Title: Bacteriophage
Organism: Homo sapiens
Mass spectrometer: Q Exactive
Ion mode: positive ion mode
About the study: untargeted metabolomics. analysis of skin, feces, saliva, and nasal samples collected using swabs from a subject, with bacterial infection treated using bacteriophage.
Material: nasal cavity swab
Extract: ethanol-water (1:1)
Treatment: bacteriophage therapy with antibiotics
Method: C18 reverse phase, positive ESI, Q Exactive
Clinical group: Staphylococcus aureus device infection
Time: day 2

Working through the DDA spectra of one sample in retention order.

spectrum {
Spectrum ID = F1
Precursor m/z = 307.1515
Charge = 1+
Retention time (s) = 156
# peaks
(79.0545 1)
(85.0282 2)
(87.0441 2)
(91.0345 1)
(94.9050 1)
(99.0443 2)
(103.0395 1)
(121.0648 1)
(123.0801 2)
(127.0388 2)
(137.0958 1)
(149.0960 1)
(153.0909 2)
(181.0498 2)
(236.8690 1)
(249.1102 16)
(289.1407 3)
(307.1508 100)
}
C15H24NaO5+; most likely C15H24O5 as [M+Na]+. No structure assigned.
Annotated peaks: 79.0545 C6H7+ | 85.0282 C4H5O2+ | 87.0441 C4H7O2+ | 99.0443 C5H7O2+ | 103.0395 C4H7O3+ | 121.0648 C8H9O+ loss of C7H15NaO4 | 123.0801 C8H11O+ loss of C7H13NaO4 | 127.0388 C6H7O3+ loss of C9H17NaO2 | 137.0958 C9H13O+ loss of C6H11NaO4 | 149.0960 C10H13O+ loss of C5H11NaO4 | 153.0909 C9H13O2+ loss of C6H11NaO3 | 181.0498 C9H9O4+ loss of C6H15NaO | 249.1102 C12H18NaO4+ loss of C3H6O | 289.1407 C15H22NaO4+ loss of H2O | 307.1508 C15H24NaO5+ precursor

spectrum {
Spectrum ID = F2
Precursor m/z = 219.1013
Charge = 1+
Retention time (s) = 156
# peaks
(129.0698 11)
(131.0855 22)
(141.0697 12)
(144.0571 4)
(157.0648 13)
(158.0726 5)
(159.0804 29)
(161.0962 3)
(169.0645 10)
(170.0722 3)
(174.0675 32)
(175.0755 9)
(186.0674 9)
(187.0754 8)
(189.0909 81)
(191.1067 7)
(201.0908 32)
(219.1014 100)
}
Composition C13H15O3+; not identified further.
Annotated peaks: 129.0698 C10H9+ loss of C3H6O3 | 131.0855 C10H11+ loss of C3H4O3 | 141.0697 C11H9+ loss of C2H6O3 | 157.0648 C11H9O+ loss of C2H6O2 | 159.0804 C11H11O+ loss of C2H4O2 | 169.0645 C12H9O+ loss of CH6O2 | 174.0675 C11H10O2+• | 175.0755 C11H11O2+ loss of C2H4O | 186.0674 C12H10O2+• | 187.0754 C12H11O2+ loss of CH4O | 189.0909 C12H13O2+ loss of CH2O | 191.1067 C12H15O2+ loss of CO | 201.0908 C13H13O2+ loss of H2O | 219.1014 C13H15O3+ precursor

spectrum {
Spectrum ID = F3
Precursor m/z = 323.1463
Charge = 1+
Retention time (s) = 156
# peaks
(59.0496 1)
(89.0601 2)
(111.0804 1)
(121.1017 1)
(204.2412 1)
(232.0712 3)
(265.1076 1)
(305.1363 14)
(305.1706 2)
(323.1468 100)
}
C15H24NaO6+; most likely C15H24O6 as [M+Na]+. No structure assigned.
Annotated peaks: 59.0496 C3H7O+ | 89.0601 C4H9O2+ | 111.0804 C7H11O+ | 121.1017 C9H13+ | 305.1363 C15H22NaO5+ loss of H2O | 323.1468 C15H24NaO6+ precursor

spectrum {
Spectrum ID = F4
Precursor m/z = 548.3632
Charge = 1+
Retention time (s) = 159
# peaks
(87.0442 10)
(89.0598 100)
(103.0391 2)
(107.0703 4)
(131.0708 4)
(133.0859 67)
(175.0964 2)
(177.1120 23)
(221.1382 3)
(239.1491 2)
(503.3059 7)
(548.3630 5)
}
C24H54NO12+; most likely C24H50O12 as [M+NH4]+. No structure assigned.
Possible structures for C24H50O12 [M+NH4]+ (probability): CCOCCOCCOCCOCCOCCOCCOCCOCCOCCOCCOCCO (in silico), p=0.13 | none of these, p=0.87
Annotated peaks: 87.0442 C4H7O2+ | 89.0598 C4H9O2+ | 107.0703 C4H11O3+ | 131.0708 C6H11O3+ | 133.0859 C6H13O3+ | 177.1120 C8H17O4+ | 503.3059 C22H47O12+ loss of C2H7N | 548.3630 C24H54NO12+ precursor

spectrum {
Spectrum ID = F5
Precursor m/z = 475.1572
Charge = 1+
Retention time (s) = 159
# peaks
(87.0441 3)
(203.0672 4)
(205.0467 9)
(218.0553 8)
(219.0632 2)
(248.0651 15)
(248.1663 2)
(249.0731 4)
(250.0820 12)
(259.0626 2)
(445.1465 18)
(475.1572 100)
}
C22H28NaO10+; most likely C22H28O10 as [M+Na]+. No structure assigned.
Possible structures for C22H28O10 [M+Na]+ (probability): COc1cc(C(O)C(CO)Oc2c(OC)cc(C(=O)CCO)cc2OC)cc(OC)c1O (in silico), p=0.11 | COc1cc(C(O)C(CO)Oc2c(OC)cc(C3OC3CO)cc2OC)cc(OC)c1O (in silico), p=0.03 | none of these, p=0.86
Annotated peaks: 87.0441 C4H7O2+ | 203.0672 C10H12NaO3+ | 205.0467 C9H10NaO4+ | 218.0553 C10H11NaO4+• | 219.0632 C10H12NaO4+ | 248.0651 C11H13NaO5+• | 249.0731 C11H14NaO5+ | 250.0820 C11H15NaO5+• | 445.1465 C21H26NaO9+ loss of CH2O | 475.1572 C22H28NaO10+ precursor
